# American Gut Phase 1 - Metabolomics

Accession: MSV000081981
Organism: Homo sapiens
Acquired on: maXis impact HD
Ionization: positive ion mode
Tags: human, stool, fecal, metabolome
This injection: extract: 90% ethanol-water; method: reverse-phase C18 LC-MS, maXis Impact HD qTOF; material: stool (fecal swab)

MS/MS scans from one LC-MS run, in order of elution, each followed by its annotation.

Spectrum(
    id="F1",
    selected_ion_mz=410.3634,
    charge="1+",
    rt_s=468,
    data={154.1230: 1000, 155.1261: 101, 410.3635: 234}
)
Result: Likely formula C25H47NO3 ([M+H]+, ion C25H48NO3+). Likely class: Carboxylic acids and derivatives. (p = 1.00).
Possible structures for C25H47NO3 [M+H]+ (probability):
- CCCCCCCCCCCCCCCC(=O)NCC1(CC(=O)O)CCCCC1 (in silico), p=0.23
- not listed, p=0.77
Peaks:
- 154.1230 C9H16NO+
- 410.3635 C25H48NO3+ (precursor)

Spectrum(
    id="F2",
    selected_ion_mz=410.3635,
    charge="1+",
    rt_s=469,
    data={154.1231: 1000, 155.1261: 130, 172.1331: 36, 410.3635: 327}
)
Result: Likely formula C25H47NO3 ([M+H]+, ion C25H48NO3+). (p = 1.00).
Possible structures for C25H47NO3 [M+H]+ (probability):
- CCCCCCCCCCCCCCCC(=O)NCC1(CC(=O)O)CCCCC1 (in silico), p=0.23
- not listed, p=0.77
Peaks:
- 154.1231 C9H16NO+
- 410.3635 C25H48NO3+ (precursor)

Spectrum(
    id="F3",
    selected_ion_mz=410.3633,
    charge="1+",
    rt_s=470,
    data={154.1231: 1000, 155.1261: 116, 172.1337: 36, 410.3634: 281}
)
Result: Likely formula C25H47NO3 ([M+H]+, ion C25H48NO3+). (p = 1.00).
Possible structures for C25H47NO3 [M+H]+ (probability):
- CCCCCCCCCCCCCCCC(=O)NCC1(CC(=O)O)CCCCC1 (in silico), p=0.23
- not listed, p=0.77
Peaks:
- 154.1231 C9H16NO+
- 410.3634 C25H48NO3+ (precursor)

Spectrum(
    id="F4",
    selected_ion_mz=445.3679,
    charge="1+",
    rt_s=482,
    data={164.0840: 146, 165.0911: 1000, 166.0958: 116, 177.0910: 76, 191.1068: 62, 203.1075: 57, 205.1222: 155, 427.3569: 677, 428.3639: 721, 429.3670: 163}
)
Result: Ion formula C29H49O3+; adduct and structure open. Likely class: Prenol lipids. (p = 1.00).
Peaks:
- 164.0840 C10H12O2+•
- 165.0911 C10H13O2+
- 177.0910 C11H13O2+
- 191.1068 C12H15O2+
- 203.1075 C13H15O2+
- 205.1222 C13H17O2+
- 427.3569 C29H47O2+ (H2O lost)
- 428.3639 C29H48O2+•

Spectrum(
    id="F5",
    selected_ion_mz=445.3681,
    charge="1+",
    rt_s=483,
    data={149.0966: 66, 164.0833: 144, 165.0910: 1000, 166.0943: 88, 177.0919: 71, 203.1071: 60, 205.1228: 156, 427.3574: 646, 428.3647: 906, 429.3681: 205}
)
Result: Ion formula C29H49O3+; adduct and structure open. Likely class: Prenol lipids. (p = 1.00).
Peaks:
- 149.0966 C10H13O+
- 164.0833 C10H12O2+•
- 165.0910 C10H13O2+
- 177.0919 C11H13O2+
- 203.1071 C13H15O2+
- 205.1228 C13H17O2+
- 427.3574 C29H47O2+ (H2O lost)
- 428.3647 C29H48O2+•

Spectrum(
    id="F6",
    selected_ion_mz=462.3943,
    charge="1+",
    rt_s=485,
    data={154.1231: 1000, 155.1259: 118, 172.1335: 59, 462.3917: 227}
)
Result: Ion formula C29H52NO3+; adduct and structure open. (p = 0.98).
Peaks:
- 154.1231 C9H16NO+
- 172.1335 C9H18NO2+
- 462.3917 C29H52NO3+ (precursor)

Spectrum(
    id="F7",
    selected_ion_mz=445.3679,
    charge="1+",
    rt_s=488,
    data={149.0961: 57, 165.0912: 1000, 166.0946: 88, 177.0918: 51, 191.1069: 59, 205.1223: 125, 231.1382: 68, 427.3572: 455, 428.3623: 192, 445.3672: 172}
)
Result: Ion formula C29H49O3+; adduct and structure open. Likely class: Prenol lipids. (p = 1.00).
Peaks:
- 149.0961 C10H13O+
- 165.0912 C10H13O2+
- 177.0918 C11H13O2+
- 191.1069 C12H15O2+
- 205.1223 C13H17O2+
- 231.1382 C15H19O2+
- 427.3572 C29H47O2+ (H2O lost)

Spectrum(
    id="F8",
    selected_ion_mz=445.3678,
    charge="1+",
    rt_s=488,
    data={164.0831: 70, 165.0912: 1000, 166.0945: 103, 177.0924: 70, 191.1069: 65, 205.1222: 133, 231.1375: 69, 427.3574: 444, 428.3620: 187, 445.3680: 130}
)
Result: Ion formula C29H49O3+; adduct and structure open. Likely class: Prenol lipids. (p = 1.00).
Peaks:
- 165.0912 C10H13O2+
- 191.1069 C12H15O2+
- 205.1222 C13H17O2+
- 231.1375 C15H19O2+
- 427.3574 C29H47O2+ (H2O lost)
- 445.3680 C29H49O3+ (precursor)

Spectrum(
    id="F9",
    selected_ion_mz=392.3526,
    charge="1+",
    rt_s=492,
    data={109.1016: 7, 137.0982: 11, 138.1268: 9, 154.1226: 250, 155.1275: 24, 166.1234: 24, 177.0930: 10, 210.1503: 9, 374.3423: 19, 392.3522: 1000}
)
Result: Ion formula C25H46NO2+; adduct and structure open. (p = 1.00).
Peaks:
- 154.1226 C9H16NO+
- 166.1234 C10H16NO+
- 374.3423 C25H44NO+ (H2O lost)
- 392.3522 C25H46NO2+ (precursor)

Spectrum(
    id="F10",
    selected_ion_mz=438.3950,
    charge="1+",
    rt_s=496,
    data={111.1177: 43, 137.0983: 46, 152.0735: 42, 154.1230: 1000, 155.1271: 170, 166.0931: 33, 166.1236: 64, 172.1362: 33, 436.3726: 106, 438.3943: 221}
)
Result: Ion formula C27H52NO3+; adduct and structure open. (p = 0.98).
Possible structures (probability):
- Cholestane-3,5,6-triol, CC(C)CCCC(C)C1CCC2C3CC(O)C4(O)CC(O)CCC4(C)C3CCC12C as [M+NH4]+, p=0.07
- (2,2,6,6-tetramethyl-3-oxopiperidin-4-yl) octadecanoate, CCCCCCCCCCCCCCCCCC(=O)OC1CC(C)(C)NC(C)(C)C1=O as [M+H]+, p=0.05
- not listed, p=0.88
Peaks:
- 111.1177 C8H15+
- 154.1230 C9H16NO+
- 166.1236 C10H16NO+
- 438.3943 C27H52NO3+ (precursor)

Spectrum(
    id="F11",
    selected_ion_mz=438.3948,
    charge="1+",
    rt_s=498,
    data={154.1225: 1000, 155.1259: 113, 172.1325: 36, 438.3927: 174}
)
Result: Likely formula C27H51NO3 ([M+H]+, ion C27H52NO3+). Likely class: Carboxylic acids and derivatives. (p = 1.00).
Possible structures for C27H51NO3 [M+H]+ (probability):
- CCCCCCCCCCCCCCCCCC(=O)NCC1(CC(=O)O)CCCCC1 (in silico), p=0.23
- not listed, p=0.77
Peaks:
- 154.1225 C9H16NO+
- 438.3927 C27H52NO3+ (precursor)

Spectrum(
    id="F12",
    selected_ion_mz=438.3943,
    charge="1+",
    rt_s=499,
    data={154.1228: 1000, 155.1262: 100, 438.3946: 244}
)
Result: Likely formula C27H51NO3 ([M+H]+, ion C27H52NO3+). Likely class: Carboxylic acids and derivatives. (p = 1.00).
Possible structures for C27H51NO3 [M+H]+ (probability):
- CCCCCCCCCCCCCCCCCC(=O)NCC1(CC(=O)O)CCCCC1 (in silico), p=0.23
- not listed, p=0.77
Peaks:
- 154.1228 C9H16NO+
- 438.3946 C27H52NO3+ (precursor)

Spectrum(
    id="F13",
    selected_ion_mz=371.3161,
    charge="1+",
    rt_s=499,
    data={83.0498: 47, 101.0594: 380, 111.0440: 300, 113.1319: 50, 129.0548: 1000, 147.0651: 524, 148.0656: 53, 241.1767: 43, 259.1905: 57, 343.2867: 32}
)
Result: Formula C22H42O4, ion [M+H]+. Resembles Di(2-ethylhexyl) adipate (CCCCC(CC)COC(=O)CCCCC(=O)OCC(CC)CCCC) but not peak for peak; possibly an isomer.
Peaks:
- 83.0498 C5H7O+
- 101.0594 C5H9O2+
- 111.0440 C6H7O2+
- 129.0548 C6H9O3+
- 147.0651 C6H11O4+
- 259.1905 C14H27O4+

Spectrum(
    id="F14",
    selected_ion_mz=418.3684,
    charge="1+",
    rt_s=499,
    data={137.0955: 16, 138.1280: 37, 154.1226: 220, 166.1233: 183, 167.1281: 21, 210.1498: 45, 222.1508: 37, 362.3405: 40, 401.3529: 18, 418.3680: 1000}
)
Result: Ion formula C27H48NO2+; adduct and structure open. (p = 0.99).
Peaks:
- 137.0955 C9H13O+
- 138.1280 C9H16N+
- 154.1226 C9H16NO+
- 166.1233 C10H16NO+
- 210.1498 C12H20NO2+
- 418.3680 C27H48NO2+ (precursor)

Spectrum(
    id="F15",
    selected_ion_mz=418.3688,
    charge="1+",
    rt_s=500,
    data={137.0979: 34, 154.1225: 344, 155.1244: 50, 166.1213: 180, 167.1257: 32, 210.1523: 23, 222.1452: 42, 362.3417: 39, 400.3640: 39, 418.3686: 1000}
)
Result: Ion formula C27H48NO2+; adduct and structure open. (p = 0.98).
Peaks:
- 154.1225 C9H16NO+
- 362.3417 C24H44NO+ (C3H4O lost)
- 418.3686 C27H48NO2+ (precursor)

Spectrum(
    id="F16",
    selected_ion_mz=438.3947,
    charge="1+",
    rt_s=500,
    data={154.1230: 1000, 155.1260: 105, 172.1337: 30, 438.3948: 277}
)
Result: Likely formula C27H51NO3 ([M+H]+, ion C27H52NO3+). Likely class: Carboxylic acids and derivatives. (p = 1.00).
Possible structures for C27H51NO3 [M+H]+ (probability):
- CCCCCCCCCCCCCCCCCC(=O)NCC1(CC(=O)O)CCCCC1 (in silico), p=0.23
- not listed, p=0.77
Peaks:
- 154.1230 C9H16NO+
- 438.3948 C27H52NO3+ (precursor)

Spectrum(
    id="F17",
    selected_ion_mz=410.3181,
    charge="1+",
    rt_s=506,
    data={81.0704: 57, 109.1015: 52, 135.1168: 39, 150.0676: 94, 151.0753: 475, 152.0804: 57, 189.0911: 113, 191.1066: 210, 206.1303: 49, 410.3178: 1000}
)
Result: Precursor ion composition C28H42O2+; no structure assigned.
Peaks:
- 81.0704 C6H9+
- 109.1015 C8H13+
- 135.1168 C10H15+
- 150.0676 C9H10O2+•
- 151.0753 C9H11O2+
- 189.0911 C12H13O2+
- 191.1066 C12H15O2+
- 206.1303 C13H18O2+•
- 410.3178 C28H42O2+ (precursor)

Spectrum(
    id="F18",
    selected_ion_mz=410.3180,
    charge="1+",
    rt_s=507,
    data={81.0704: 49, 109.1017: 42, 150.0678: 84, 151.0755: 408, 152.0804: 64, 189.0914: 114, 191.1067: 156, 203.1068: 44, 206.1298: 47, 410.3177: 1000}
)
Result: Formula only (level 4): ion C28H42O2+; adduct uncertain.
Peaks:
- 81.0704 C6H9+
- 109.1017 C8H13+
- 150.0678 C9H10O2+•
- 151.0755 C9H11O2+
- 189.0914 C12H13O2+
- 191.1067 C12H15O2+
- 203.1068 C13H15O2+
- 206.1298 C13H18O2+•
- 410.3177 C28H42O2+ (precursor)

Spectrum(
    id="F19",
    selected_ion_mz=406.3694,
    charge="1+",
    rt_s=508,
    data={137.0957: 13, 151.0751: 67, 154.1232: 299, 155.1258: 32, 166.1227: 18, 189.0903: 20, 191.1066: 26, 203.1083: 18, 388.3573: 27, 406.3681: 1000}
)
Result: Ion formula C26H48NO2+; adduct and structure open. (p = 0.99).
Peaks:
- 137.0957 C9H13O+
- 151.0751 C9H11O2+
- 154.1232 C9H16NO+
- 166.1227 C10H16NO+
- 191.1066 C12H15O2+
- 388.3573 C26H46NO+ (H2O lost)
- 406.3681 C26H48NO2+ (precursor)

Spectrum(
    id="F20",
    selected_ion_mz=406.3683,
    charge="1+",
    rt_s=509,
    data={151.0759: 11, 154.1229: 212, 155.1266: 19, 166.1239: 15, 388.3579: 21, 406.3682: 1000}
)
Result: Ion formula C26H48NO2+; adduct and structure open. (p = 0.99).
Peaks:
- 151.0759 C9H11O2+
- 154.1229 C9H16NO+
- 388.3579 C26H46NO+ (H2O lost)
- 406.3682 C26H48NO2+ (precursor)

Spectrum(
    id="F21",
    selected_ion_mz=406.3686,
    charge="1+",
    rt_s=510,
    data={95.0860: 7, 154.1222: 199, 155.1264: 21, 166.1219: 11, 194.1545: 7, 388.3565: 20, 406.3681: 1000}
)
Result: Ion formula C26H48NO2+; adduct and structure open. (p = 0.99).
Peaks:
- 154.1222 C9H16NO+
- 166.1219 C10H16NO+
- 388.3565 C26H46NO+ (H2O lost)
- 406.3681 C26H48NO2+ (precursor)

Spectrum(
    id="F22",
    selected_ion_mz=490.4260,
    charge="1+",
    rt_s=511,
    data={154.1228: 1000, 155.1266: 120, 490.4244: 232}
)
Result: Ion formula C31H56NO3+; adduct and structure open. (p = 0.91).
Peaks:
- 154.1228 C9H16NO+
- 490.4244 C31H56NO3+ (precursor)

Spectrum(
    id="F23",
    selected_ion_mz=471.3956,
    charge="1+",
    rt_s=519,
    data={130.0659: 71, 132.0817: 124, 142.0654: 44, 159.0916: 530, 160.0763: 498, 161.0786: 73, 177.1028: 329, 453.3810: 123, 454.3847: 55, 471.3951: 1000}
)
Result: [M+H]+ of C30H50N2O2: N-arachinoyl-5-hydroxytryptamide, CCCCCCCCCCCCCCCCCCCC(=O)NCCc1c[nH]c2ccc(O)cc12, or an isomer much like it. Likely class: Indoles and derivatives. (p = 0.92).
Possible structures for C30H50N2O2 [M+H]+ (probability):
- N-arachinoyl-5-hydroxytryptamide, CCCCCCCCCCCCCCCCCCCC(=O)NCCc1c[nH]c2ccc(O)cc12, p=0.92
- not listed, p=0.08
Peaks:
- 130.0659 C9H8N+
- 132.0817 C9H10N+
- 142.0654 C10H8N+
- 159.0916 C10H11N2+
- 160.0763 C10H10NO+
- 177.1028 C10H13N2O+
- 471.3951 C30H51N2O2+ (precursor)

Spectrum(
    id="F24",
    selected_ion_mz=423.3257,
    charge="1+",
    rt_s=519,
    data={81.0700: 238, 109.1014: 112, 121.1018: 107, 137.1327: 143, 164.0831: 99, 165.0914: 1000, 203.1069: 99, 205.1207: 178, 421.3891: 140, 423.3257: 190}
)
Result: Ion formula C29H43O2+; adduct and structure open. Likely class: Prenol lipids. (p = 1.00).
Possible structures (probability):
- Vatiquinone, CC(C)=CCCC(C)=CCCC(C)=CCCC(C)(O)CCC1=C(C)C(=O)C(C)=C(C)C1=O as [M+H-H2O]+, p=0.30
- CC(C)=CCCC(C)=CC=CC(C)=CCCC1(C)CCc2c(C)c(O)c(C)c(C)c2O1 as [M+H]+, p=0.10
- not listed, p=0.60
Peaks:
- 81.0700 C6H9+
- 109.1014 C8H13+
- 121.1018 C9H13+
- 137.1327 C10H17+
- 165.0914 C10H13O2+
- 203.1069 C13H15O2+
- 423.3257 C29H43O2+ (precursor)

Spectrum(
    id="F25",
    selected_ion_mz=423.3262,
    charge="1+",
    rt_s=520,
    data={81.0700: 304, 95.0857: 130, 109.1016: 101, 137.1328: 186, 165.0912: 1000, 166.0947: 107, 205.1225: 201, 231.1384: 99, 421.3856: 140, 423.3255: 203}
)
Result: Ion formula C29H43O2+; adduct and structure open. Likely class: Prenol lipids. (p = 1.00).
Possible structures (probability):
- Vatiquinone, CC(C)=CCCC(C)=CCCC(C)=CCCC(C)(O)CCC1=C(C)C(=O)C(C)=C(C)C1=O as [M+H-H2O]+, p=0.30
- CC(C)=CCCC(C)=CC=CC(C)=CCCC1(C)CCc2c(C)c(O)c(C)c(C)c2O1 as [M+H]+, p=0.10
- not listed, p=0.60
Peaks:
- 81.0700 C6H9+
- 95.0857 C7H11+
- 109.1016 C8H13+
- 137.1328 C10H17+
- 165.0912 C10H13O2+
- 205.1225 C13H17O2+
- 231.1384 C15H19O2+
- 423.3255 C29H43O2+ (precursor)

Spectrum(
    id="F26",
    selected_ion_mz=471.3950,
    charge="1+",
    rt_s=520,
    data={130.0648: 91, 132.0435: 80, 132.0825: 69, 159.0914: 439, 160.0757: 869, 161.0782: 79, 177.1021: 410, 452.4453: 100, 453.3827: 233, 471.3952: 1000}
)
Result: [M+H]+ of C30H50N2O2: N-arachinoyl-5-hydroxytryptamide, CCCCCCCCCCCCCCCCCCCC(=O)NCCc1c[nH]c2ccc(O)cc12, or an isomer much like it. Likely class: Indoles and derivatives. (p = 0.92).
Possible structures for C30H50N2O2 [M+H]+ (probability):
- N-arachinoyl-5-hydroxytryptamide, CCCCCCCCCCCCCCCCCCCC(=O)NCCc1c[nH]c2ccc(O)cc12, p=0.92
- not listed, p=0.08
Peaks:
- 130.0648 C9H8N+
- 159.0914 C10H11N2+
- 160.0757 C10H10NO+
- 177.1021 C10H13N2O+
- 471.3952 C30H51N2O2+ (precursor)

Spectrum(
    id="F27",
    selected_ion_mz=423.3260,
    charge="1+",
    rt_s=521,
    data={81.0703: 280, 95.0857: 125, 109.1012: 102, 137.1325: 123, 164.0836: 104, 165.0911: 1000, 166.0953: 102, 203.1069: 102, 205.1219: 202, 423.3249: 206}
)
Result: Ion formula C29H43O2+; adduct and structure open. (p = 1.00).
Possible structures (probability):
- Vatiquinone, CC(C)=CCCC(C)=CCCC(C)=CCCC(C)(O)CCC1=C(C)C(=O)C(C)=C(C)C1=O as [M+H-H2O]+, p=0.30
- CC(C)=CCCC(C)=CC=CC(C)=CCCC1(C)CCc2c(C)c(O)c(C)c(C)c2O1 as [M+H]+, p=0.10
- not listed, p=0.60
Peaks:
- 81.0703 C6H9+
- 95.0857 C7H11+
- 109.1012 C8H13+
- 137.1325 C10H17+
- 164.0836 C10H12O2+•
- 165.0911 C10H13O2+
- 203.1069 C13H15O2+
- 205.1219 C13H17O2+
- 423.3249 C29H43O2+ (precursor)

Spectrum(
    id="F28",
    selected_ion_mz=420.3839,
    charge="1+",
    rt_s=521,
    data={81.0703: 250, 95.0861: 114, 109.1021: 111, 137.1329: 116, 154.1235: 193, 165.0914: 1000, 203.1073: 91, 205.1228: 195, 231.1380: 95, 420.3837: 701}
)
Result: Ion formula probably C27H50NO2+. (p = 0.76).
Peaks:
- 81.0703 C6H9+
- 95.0861 C7H11+
- 109.1021 C8H13+
- 137.1329 C10H17+
- 154.1235 C9H16NO+
- 165.0914 C10H13O2+
- 205.1228 C13H17O2+
- 420.3837 C27H50NO2+ (precursor)

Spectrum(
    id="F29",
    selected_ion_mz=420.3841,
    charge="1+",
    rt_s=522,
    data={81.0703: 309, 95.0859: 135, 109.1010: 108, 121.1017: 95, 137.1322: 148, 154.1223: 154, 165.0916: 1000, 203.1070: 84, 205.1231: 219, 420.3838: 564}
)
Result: Ion formula probably C27H50NO2+. (p = 0.76).
Peaks:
- 81.0703 C6H9+
- 95.0859 C7H11+
- 109.1010 C8H13+
- 121.1017 C9H13+
- 137.1322 C10H17+
- 154.1223 C9H16NO+
- 165.0916 C10H13O2+
- 205.1231 C13H17O2+
- 420.3838 C27H50NO2+ (precursor)

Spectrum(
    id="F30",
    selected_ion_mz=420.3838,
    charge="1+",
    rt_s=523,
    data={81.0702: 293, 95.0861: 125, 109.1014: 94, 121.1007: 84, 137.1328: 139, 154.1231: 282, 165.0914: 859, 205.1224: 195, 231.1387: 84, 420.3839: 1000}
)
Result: Ion formula probably C27H50NO2+. (p = 0.76).
Peaks:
- 81.0702 C6H9+
- 95.0861 C7H11+
- 109.1014 C8H13+
- 121.1007 C9H13+
- 137.1328 C10H17+
- 154.1231 C9H16NO+
- 165.0914 C10H13O2+
- 205.1224 C13H17O2+
- 420.3839 C27H50NO2+ (precursor)
